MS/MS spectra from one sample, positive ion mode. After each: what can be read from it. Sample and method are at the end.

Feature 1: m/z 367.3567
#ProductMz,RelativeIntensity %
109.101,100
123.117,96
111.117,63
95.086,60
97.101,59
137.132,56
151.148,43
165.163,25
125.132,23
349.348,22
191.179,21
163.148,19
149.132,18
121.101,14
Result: Ion C24H47O2+, likely [M+H]+ of C24H46O2; structure open. tR 28.7 min.

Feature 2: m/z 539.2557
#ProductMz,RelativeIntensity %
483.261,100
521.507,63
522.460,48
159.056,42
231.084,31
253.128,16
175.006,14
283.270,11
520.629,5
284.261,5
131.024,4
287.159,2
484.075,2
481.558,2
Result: No annotation. tR 26.0 min.

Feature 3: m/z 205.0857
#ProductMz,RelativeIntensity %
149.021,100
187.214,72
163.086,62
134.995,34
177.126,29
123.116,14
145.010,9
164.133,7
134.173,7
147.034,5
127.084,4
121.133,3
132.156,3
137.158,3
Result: No confident match or formula. tR 35.1 min.

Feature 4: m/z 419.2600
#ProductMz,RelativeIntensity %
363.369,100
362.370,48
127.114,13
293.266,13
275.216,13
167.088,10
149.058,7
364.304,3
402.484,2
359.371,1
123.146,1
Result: No annotation. tR 39.1 min.

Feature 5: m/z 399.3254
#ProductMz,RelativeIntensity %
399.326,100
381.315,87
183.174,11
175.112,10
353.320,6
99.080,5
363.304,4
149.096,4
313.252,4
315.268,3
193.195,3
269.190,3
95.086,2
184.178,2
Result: Ion formula probably C27H43O2+. tR 29.6 min.

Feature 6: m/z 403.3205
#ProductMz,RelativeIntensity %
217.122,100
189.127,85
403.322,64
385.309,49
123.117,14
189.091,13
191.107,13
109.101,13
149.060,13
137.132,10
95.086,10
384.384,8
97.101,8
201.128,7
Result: Ion formula probably C26H43O3+. tR 29.3 min.

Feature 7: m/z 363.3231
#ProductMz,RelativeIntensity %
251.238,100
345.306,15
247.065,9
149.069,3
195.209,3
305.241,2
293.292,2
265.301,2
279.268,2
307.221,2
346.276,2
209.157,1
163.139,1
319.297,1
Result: The ion is C22H44NaO2+. This ion alone may not settle the call. tR 29.4 min.

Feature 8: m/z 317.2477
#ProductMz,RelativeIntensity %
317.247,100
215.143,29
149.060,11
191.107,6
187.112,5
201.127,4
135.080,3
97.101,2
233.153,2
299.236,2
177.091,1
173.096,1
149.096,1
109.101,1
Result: Ion C21H33O2+, likely [M+H]+ of C21H32O2; structure open. tR 26.5 min.

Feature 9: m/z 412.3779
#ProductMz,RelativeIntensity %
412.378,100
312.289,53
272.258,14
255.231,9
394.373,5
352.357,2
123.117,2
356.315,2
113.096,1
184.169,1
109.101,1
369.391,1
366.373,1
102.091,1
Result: Ion C25H50NO3+, likely [M+H]+ of C25H49NO3; structure open. tR 35.9 min.
Candidates for C25H49NO3 [M+H]+, with the chance of each: CCCCCCCCCCCCCC(=O)OCCN1C(C)(C)CC(O)CC1(C)C (in silico): 0.18; other: 0.82

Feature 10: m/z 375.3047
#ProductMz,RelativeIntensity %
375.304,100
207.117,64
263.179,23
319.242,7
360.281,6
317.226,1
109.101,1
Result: Ion formula probably C28H39+. tR 37.4 min.

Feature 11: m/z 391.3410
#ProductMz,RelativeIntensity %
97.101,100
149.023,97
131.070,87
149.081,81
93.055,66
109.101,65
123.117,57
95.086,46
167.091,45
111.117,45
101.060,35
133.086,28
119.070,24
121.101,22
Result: Ion C22H47O5+, likely [M+H]+ of C22H46O5; structure open. tR 27.5 min.
Candidates for C22H46O5 [M+H]+, with the chance of each: CC(C)CCCC(C)CCCC(C)CCCOCC(O)COCC(O)CO: 0.26; 3-(3-hexadecoxy-2-hydroxypropoxy)propane-1,2-diol, CCCCCCCCCCCCCCCCOCC(O)COCC(O)CO: 0.14; other: 0.60

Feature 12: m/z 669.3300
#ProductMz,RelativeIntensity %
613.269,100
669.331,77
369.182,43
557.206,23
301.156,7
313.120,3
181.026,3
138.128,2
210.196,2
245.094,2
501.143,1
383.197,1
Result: C36H42FN8O4+ fits the precursor and fragments; [M+H]+ of C36H41FN8O4. Structure not assigned. tR 28.3 min.

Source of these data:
Source: Homo sapiens
MS platform: LTQ Orbitrap Velos
Material: primary human airway epithelial cells
Method: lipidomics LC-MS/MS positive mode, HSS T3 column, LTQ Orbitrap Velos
Time: 36 h
Treatment: mock infection
Data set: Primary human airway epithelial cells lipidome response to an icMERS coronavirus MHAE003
